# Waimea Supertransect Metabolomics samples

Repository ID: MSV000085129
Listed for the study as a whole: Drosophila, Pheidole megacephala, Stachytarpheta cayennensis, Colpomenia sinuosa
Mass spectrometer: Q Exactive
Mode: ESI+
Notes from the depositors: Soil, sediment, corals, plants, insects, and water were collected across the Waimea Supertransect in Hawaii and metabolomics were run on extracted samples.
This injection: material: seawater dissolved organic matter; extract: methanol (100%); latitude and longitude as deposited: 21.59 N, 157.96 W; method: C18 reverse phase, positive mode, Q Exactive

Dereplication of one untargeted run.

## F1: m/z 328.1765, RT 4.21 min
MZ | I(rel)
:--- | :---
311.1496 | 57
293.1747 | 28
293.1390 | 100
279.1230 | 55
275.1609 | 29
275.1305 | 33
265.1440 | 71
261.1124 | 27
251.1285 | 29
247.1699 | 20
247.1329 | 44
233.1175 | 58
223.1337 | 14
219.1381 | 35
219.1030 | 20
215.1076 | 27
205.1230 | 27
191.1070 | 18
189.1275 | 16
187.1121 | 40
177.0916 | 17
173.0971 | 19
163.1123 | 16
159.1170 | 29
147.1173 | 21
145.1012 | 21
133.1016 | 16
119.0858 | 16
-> Likely formula C16H22O6 ([M+NH4]+, ion C16H26NO6+). Estimated probability 0.96.
Peaks:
- m/z 311.1496 C16H23O6+
- m/z 293.1390 C16H21O5+
- m/z 279.1230 C15H19O5+
- m/z 275.1305 C16H19O4+
- m/z 265.1440 C15H21O4+
- m/z 261.1124 C15H17O4+
- m/z 251.1285 C14H19O4+
- m/z 247.1329 C15H19O3+
- m/z 233.1175 C14H17O3+
- m/z 223.1337 C13H19O3+
- m/z 219.1381 C14H19O2+
- m/z 219.1030 C13H15O3+
- m/z 215.1076 C14H15O2+
- m/z 205.1230 C13H17O2+
- m/z 191.1070 C12H15O2+
- m/z 189.1275 C13H17O+
- m/z 187.1121 C13H15O+
- m/z 177.0916 C11H13O2+
- m/z 173.0971 C12H13O+
- m/z 163.1123 C11H15O+
- m/z 159.1170 C12H15+
- m/z 147.1173 C11H15+
- m/z 145.1012 C11H13+
- m/z 133.1016 C10H13+
- m/z 119.0858 C9H11+

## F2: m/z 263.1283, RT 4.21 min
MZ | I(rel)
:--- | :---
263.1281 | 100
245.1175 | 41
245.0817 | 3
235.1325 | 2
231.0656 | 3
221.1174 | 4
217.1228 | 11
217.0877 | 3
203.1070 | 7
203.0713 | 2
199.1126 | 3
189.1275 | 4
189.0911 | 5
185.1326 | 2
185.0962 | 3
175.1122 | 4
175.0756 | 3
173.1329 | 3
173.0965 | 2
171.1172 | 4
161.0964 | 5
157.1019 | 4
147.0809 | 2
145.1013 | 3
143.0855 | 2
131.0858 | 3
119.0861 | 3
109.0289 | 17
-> Ion formula C15H19O4+; adduct and structure open. Estimated probability 1.00.
Peaks:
- m/z 263.1281 C15H19O4+ (precursor)
- m/z 245.1175 C15H17O3+
- m/z 235.1325 C14H19O3+
- m/z 221.1174 C13H17O3+
- m/z 217.1228 C14H17O2+
- m/z 217.0877 C13H13O3+
- m/z 203.1070 C13H15O2+
- m/z 203.0713 C12H11O3+
- m/z 199.1126 C14H15O+
- m/z 189.1275 C13H17O+
- m/z 189.0911 C12H13O2+
- m/z 185.1326 C14H17+
- m/z 185.0962 C13H13O+
- m/z 175.1122 C12H15O+
- m/z 175.0756 C11H11O2+
- m/z 173.1329 C13H17+
- m/z 173.0965 C12H13O+
- m/z 171.1172 C13H15+
- m/z 161.0964 C11H13O+
- m/z 157.1019 C12H13+
- m/z 147.0809 C10H11O+
- m/z 145.1013 C11H13+
- m/z 143.0855 C11H11+
- m/z 131.0858 C10H11+
- m/z 119.0861 C9H11+
- m/z 109.0289 C6H5O2+

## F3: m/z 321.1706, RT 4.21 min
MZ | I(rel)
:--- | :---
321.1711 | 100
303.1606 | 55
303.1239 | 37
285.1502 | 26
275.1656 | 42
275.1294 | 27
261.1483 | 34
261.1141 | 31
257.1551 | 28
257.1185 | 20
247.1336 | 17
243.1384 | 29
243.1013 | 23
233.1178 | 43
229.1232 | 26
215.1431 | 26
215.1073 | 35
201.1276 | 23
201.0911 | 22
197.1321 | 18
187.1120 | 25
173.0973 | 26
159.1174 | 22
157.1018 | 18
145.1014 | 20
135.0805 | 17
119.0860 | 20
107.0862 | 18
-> Ion formula C18H25O5+; adduct and structure open. Estimated probability 1.00.
Peaks:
- m/z 321.1711 C18H25O5+ (precursor)
- m/z 303.1606 C18H23O4+
- m/z 285.1502 C18H21O3+
- m/z 275.1656 C17H23O3+
- m/z 275.1294 C16H19O4+
- m/z 261.1483 C16H21O3+
- m/z 261.1141 C15H17O4+
- m/z 257.1551 C17H21O2+
- m/z 257.1185 C16H17O3+
- m/z 247.1336 C15H19O3+
- m/z 243.1384 C16H19O2+
- m/z 243.1013 C15H15O3+
- m/z 233.1178 C14H17O3+
- m/z 229.1232 C15H17O2+
- m/z 215.1431 C15H19O+
- m/z 215.1073 C14H15O2+
- m/z 201.1276 C14H17O+
- m/z 201.0911 C13H13O2+
- m/z 197.1321 C15H17+
- m/z 187.1120 C13H15O+
- m/z 173.0973 C12H13O+
- m/z 159.1174 C12H15+
- m/z 157.1018 C12H13+
- m/z 145.1014 C11H13+
- m/z 135.0805 C9H11O+
- m/z 119.0860 C9H11+
- m/z 107.0862 C8H11+

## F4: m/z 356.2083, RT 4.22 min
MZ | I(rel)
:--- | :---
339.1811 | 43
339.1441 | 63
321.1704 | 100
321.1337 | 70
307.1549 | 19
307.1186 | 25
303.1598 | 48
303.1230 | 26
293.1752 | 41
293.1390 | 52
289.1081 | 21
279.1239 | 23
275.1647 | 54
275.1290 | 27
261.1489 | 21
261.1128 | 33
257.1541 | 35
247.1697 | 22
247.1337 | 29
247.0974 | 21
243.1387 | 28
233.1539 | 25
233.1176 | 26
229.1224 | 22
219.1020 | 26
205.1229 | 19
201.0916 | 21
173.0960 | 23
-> Likely formula C18H26O6 ([M+NH4]+, ion C18H30NO6+). Estimated probability 0.98.
Peaks:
- m/z 339.1811 C18H27O6+
- m/z 321.1704 C18H25O5+
- m/z 307.1549 C17H23O5+
- m/z 303.1598 C18H23O4+
- m/z 293.1752 C17H25O4+
- m/z 293.1390 C16H21O5+
- m/z 279.1239 C15H19O5+
- m/z 275.1647 C17H23O3+
- m/z 275.1290 C16H19O4+
- m/z 261.1489 C16H21O3+
- m/z 261.1128 C15H17O4+
- m/z 257.1541 C17H21O2+
- m/z 247.1697 C16H23O2+
- m/z 247.1337 C15H19O3+
- m/z 243.1387 C16H19O2+
- m/z 233.1539 C15H21O2+
- m/z 229.1224 C15H17O2+
- m/z 205.1229 C13H17O2+
- m/z 173.0960 C12H13O+

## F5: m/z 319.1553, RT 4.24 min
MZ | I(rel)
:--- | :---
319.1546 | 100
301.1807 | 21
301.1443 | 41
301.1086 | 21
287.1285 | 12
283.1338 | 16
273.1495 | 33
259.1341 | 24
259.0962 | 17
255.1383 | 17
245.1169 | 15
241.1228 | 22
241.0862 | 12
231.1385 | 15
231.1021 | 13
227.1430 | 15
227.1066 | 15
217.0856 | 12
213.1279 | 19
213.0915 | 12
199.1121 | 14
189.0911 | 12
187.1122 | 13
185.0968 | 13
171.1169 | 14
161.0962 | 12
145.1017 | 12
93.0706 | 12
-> Ion formula C18H23O5+; adduct and structure open. Estimated probability 1.00.
Peaks:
- m/z 319.1546 C18H23O5+ (precursor)
- m/z 301.1443 C18H21O4+
- m/z 287.1285 C17H19O4+
- m/z 283.1338 C18H19O3+
- m/z 273.1495 C17H21O3+
- m/z 259.1341 C16H19O3+
- m/z 259.0962 C15H15O4+
- m/z 255.1383 C17H19O2+
- m/z 245.1169 C15H17O3+
- m/z 241.1228 C16H17O2+
- m/z 241.0862 C15H13O3+
- m/z 231.1385 C15H19O2+
- m/z 231.1021 C14H15O3+
- m/z 227.1430 C16H19O+
- m/z 227.1066 C15H15O2+
- m/z 217.0856 C13H13O3+
- m/z 213.1279 C15H17O+
- m/z 213.0915 C14H13O2+
- m/z 199.1121 C14H15O+
- m/z 189.0911 C12H13O2+
- m/z 187.1122 C13H15O+
- m/z 185.0968 C13H13O+
- m/z 171.1169 C13H15+
- m/z 161.0962 C11H13O+
- m/z 145.1017 C11H13+
- m/z 93.0706 C7H9+

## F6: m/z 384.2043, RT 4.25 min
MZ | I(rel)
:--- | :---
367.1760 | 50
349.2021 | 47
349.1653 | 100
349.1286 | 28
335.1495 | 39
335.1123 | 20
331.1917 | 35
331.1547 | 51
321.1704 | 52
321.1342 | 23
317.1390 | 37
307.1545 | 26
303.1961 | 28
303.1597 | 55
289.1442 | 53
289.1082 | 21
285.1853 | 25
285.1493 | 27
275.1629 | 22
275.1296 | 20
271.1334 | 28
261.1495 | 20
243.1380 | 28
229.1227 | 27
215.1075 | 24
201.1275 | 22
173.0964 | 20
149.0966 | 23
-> Likely formula C19H26O7 ([M+NH4]+, ion C19H30NO7+). Estimated probability 0.96.
Peaks:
- m/z 367.1760 C19H27O7+
- m/z 349.1653 C19H25O6+
- m/z 335.1495 C18H23O6+
- m/z 331.1547 C19H23O5+
- m/z 321.1704 C18H25O5+
- m/z 321.1342 C17H21O6+
- m/z 317.1390 C18H21O5+
- m/z 307.1545 C17H23O5+
- m/z 303.1597 C18H23O4+
- m/z 289.1442 C17H21O4+
- m/z 289.1082 C16H17O5+
- m/z 285.1493 C18H21O3+
- m/z 275.1296 C16H19O4+
- m/z 271.1334 C17H19O3+
- m/z 261.1495 C16H21O3+
- m/z 243.1380 C16H19O2+
- m/z 201.1275 C14H17O+
- m/z 173.0964 C12H13O+
- m/z 149.0966 C10H13O+

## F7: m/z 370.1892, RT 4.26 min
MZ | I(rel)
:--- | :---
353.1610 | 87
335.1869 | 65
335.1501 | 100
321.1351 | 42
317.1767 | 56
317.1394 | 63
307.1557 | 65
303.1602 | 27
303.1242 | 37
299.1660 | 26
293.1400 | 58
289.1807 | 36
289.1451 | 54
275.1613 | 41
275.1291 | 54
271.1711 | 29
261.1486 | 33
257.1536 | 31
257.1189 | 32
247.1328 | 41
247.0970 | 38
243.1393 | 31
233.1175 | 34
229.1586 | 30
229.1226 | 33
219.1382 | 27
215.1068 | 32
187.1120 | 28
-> Likely formula C18H24O7 ([M+NH4]+, ion C18H28NO7+). Estimated probability 0.96.
Peaks:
- m/z 353.1610 C18H25O7+
- m/z 335.1501 C18H23O6+
- m/z 321.1351 C17H21O6+
- m/z 317.1394 C18H21O5+
- m/z 307.1557 C17H23O5+
- m/z 303.1242 C17H19O5+
- m/z 293.1400 C16H21O5+
- m/z 289.1451 C17H21O4+
- m/z 275.1291 C16H19O4+
- m/z 261.1486 C16H21O3+
- m/z 257.1536 C17H21O2+
- m/z 257.1189 C16H17O3+
- m/z 247.1328 C15H19O3+
- m/z 243.1393 C16H19O2+
- m/z 233.1175 C14H17O3+
- m/z 229.1586 C16H21O+
- m/z 229.1226 C15H17O2+
- m/z 219.1382 C14H19O2+
- m/z 187.1120 C13H15O+

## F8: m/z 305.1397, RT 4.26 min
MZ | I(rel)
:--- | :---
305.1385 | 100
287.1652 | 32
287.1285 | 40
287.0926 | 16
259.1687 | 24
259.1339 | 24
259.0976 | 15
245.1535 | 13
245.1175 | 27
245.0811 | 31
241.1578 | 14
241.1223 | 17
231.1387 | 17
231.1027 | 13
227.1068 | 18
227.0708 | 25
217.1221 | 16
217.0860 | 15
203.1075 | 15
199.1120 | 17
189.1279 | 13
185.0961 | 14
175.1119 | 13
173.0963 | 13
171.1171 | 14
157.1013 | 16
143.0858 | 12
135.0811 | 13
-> Ion formula C17H21O5+; adduct and structure open. Estimated probability 1.00.
Peaks:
- m/z 305.1385 C17H21O5+ (precursor)
- m/z 287.1285 C17H19O4+
- m/z 259.1339 C16H19O3+
- m/z 259.0976 C15H15O4+
- m/z 245.1175 C15H17O3+
- m/z 245.0811 C14H13O4+
- m/z 241.1223 C16H17O2+
- m/z 231.1387 C15H19O2+
- m/z 231.1027 C14H15O3+
- m/z 227.1068 C15H15O2+
- m/z 227.0708 C14H11O3+
- m/z 217.1221 C14H17O2+
- m/z 217.0860 C13H13O3+
- m/z 203.1075 C13H15O2+
- m/z 199.1120 C14H15O+
- m/z 189.1279 C13H17O+
- m/z 185.0961 C13H13O+
- m/z 175.1119 C12H15O+
- m/z 173.0963 C12H13O+
- m/z 171.1171 C13H15+
- m/z 157.1013 C12H13+
- m/z 143.0858 C11H11+
- m/z 135.0811 C9H11O+
